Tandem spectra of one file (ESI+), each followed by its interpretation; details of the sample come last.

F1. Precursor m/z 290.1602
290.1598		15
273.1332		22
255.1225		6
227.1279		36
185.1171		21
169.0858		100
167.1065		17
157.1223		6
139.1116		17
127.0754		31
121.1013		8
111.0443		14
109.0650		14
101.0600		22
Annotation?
Fragments: 227.1279 C12H19O4+, 169.0858 C9H13O3+, 127.0754 C7H11O2+, 101.0600 C5H9O2+. Composition C13H24NO6+; not identified further. Retention 3.5 min.

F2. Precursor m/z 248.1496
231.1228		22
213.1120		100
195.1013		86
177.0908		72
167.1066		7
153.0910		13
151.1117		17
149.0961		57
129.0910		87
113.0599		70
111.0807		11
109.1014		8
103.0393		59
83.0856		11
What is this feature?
Main product ions: 213.1120 C11H17O4+, 195.1013 C11H15O3+, 129.0910 C7H13O2+. Composition C11H22NO5+; not identified further. Retention 3.5 min.

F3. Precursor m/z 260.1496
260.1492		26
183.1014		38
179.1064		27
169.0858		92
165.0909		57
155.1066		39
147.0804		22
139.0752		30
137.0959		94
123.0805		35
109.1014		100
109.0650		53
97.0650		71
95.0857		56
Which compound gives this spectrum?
Main product ions: 169.0858 C9H13O3+, 165.0909 C10H13O2+, 137.0959 C9H13O+, 109.1014 C8H13+, 97.0650 C6H9O+, 95.0857 C7H11+. Composition C12H22NO5+; not identified further. Retention 3.5 min.

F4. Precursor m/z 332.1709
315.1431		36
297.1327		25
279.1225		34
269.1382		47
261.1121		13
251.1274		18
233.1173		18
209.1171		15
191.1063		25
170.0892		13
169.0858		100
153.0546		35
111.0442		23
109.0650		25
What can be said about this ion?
Main product ions: 315.1431 C15H23O7+, 269.1382 C14H21O5+, 169.0858 C9H13O3+. Composition C15H26NO7+; not identified further. Retention 3.5 min.

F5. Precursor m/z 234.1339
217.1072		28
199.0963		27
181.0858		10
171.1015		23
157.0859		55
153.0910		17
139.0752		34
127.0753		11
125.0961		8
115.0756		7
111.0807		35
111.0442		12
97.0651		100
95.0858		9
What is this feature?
Composition C10H20NO5+; not identified further. Retention 3.6 min.

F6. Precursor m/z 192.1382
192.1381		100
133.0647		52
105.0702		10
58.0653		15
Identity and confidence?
Fragment formulas: 133.0647 C9H9O+, 105.0702 C8H9+, 58.0653 C3H8N+. Composition C12H18NO+; not identified further. Retention 3.6 min.
Structure candidates for C12H18NO [M]+, most likely first: (4-acetylphenyl)methyl-trimethylazanium, CC(=O)c1ccc(C[N+](C)(C)C)cc1 (30%) | none of these (70%)

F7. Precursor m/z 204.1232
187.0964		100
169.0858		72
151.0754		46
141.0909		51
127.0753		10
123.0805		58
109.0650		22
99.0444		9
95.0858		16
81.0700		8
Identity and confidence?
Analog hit: gamma-Octanolactone | CCCCC1CCC(=O)O1 | [M+NH4]+ | delta +43.9898 | +CO2. (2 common, 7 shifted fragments) So [M+NH4]+ of C9H14O4. Treat the relationship as a lead only. Retention 3.6 min.

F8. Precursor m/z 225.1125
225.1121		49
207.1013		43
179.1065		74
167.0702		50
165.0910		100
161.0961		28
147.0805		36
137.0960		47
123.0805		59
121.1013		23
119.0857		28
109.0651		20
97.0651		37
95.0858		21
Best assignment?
Composition C12H17O4+; not identified further. Retention 3.6 min.

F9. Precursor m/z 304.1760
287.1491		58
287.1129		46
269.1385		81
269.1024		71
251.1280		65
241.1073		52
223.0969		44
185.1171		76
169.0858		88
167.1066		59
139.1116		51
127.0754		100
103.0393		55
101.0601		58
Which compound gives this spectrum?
Peaks explained: 269.1385 C14H21O5+, 169.0858 C9H13O3+, 127.0754 C7H11O2+. Composition C14H26NO6+; not identified further. Retention 3.6 min.

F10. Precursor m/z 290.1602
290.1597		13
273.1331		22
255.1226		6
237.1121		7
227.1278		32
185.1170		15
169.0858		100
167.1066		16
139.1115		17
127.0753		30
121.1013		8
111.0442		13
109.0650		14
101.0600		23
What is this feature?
Fragments: 227.1278 C12H19O4+, 169.0858 C9H13O3+, 127.0753 C7H11O2+. Composition C13H24NO6+; not identified further. Retention 3.6 min.

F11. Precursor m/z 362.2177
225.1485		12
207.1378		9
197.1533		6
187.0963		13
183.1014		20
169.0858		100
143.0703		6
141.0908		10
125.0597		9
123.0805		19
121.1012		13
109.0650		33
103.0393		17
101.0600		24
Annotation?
Assigned ions: 169.0858 C9H13O3+, 109.0650 C7H9O+, 101.0600 C5H9O2+. Ion C17H32NO7+, likely [M+NH4]+ of C17H28O7; structure open. Retention 3.6 min.

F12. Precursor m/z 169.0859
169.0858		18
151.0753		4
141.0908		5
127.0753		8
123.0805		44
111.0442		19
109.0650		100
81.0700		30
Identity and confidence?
Main product ions: 111.0442 C6H7O2+, 109.0650 C7H9O+, 81.0700 C6H9+. Composition C9H13O3+; not identified further. Retention 3.7 min.

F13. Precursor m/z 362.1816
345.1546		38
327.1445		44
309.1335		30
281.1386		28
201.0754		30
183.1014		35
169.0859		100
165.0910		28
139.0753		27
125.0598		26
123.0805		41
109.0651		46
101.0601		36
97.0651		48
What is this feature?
Fragments: 169.0859 C9H13O3+, 97.0651 C6H9O+. Composition C16H28NO8+; not identified further. Retention 3.7 min.

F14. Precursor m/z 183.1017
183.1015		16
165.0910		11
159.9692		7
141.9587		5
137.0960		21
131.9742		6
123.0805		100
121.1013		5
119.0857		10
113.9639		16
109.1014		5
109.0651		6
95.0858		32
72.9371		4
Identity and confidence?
Composition C10H15O3+; not identified further. May be an in-source fragment of F13. Retention 3.7 min.

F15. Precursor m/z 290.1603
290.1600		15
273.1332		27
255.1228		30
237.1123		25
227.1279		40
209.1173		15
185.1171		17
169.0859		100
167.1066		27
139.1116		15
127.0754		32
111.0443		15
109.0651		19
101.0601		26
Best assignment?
Main product ions: 273.1332 C13H21O6+, 255.1228 C13H19O5+, 227.1279 C12H19O4+, 169.0859 C9H13O3+, 167.1066 C10H15O2+, 127.0754 C7H11O2+. Composition C13H24NO6+; not identified further. Retention 3.7 min.

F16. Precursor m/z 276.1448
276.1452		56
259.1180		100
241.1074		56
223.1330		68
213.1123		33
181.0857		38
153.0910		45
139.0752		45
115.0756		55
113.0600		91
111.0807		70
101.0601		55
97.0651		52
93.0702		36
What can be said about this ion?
Peaks explained: 259.1180 C12H19O6+, 241.1074 C12H17O5+, 115.0756 C6H11O2+, 113.0600 C6H9O2+, 111.0807 C7H11O+, 101.0601 C5H9O2+. Ion C12H22NO6+, likely [M+NH4]+ of C12H18O6; structure open. Retention 3.7 min.

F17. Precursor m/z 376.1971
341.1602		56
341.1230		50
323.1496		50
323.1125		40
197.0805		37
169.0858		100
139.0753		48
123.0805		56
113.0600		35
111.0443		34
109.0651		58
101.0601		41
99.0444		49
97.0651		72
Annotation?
Fragments: 169.0858 C9H13O3+, 97.0651 C6H9O+. Composition C17H30NO8+; not identified further. Retention 3.7 min.

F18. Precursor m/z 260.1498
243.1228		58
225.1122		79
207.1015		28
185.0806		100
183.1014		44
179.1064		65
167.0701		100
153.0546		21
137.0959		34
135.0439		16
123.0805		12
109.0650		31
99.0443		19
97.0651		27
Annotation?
Main product ions: 243.1228 C12H19O5+, 225.1122 C12H17O4+, 185.0806 C9H13O4+, 183.1014 C10H15O3+, 179.1064 C11H15O2+, 167.0701 C9H11O3+. Ion C12H22NO5+, likely [M+NH4]+ of C12H18O5; structure open. Retention 3.7 min.

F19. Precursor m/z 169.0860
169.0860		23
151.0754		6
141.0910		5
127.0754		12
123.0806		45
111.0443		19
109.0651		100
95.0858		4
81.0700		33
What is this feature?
Fragments: 151.0754 C9H11O2+, 141.0910 C8H13O2+, 127.0754 C7H11O2+, 111.0443 C6H7O2+, 109.0651 C7H9O+, 81.0700 C6H9+. Composition C9H13O3+; not identified further. Retention 3.8 min.

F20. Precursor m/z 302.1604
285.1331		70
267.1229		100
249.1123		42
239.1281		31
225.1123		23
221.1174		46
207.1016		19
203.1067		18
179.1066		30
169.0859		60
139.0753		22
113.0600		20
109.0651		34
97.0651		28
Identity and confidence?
Main product ions: 285.1331 C14H21O6+, 267.1229 C14H19O5+. Ion C14H24NO6+, likely [M+NH4]+ of C14H20O6; structure open. Retention 3.8 min.

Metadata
Species named by the depositors: Cyanobacteria
Acquired on: Q Exactive
Study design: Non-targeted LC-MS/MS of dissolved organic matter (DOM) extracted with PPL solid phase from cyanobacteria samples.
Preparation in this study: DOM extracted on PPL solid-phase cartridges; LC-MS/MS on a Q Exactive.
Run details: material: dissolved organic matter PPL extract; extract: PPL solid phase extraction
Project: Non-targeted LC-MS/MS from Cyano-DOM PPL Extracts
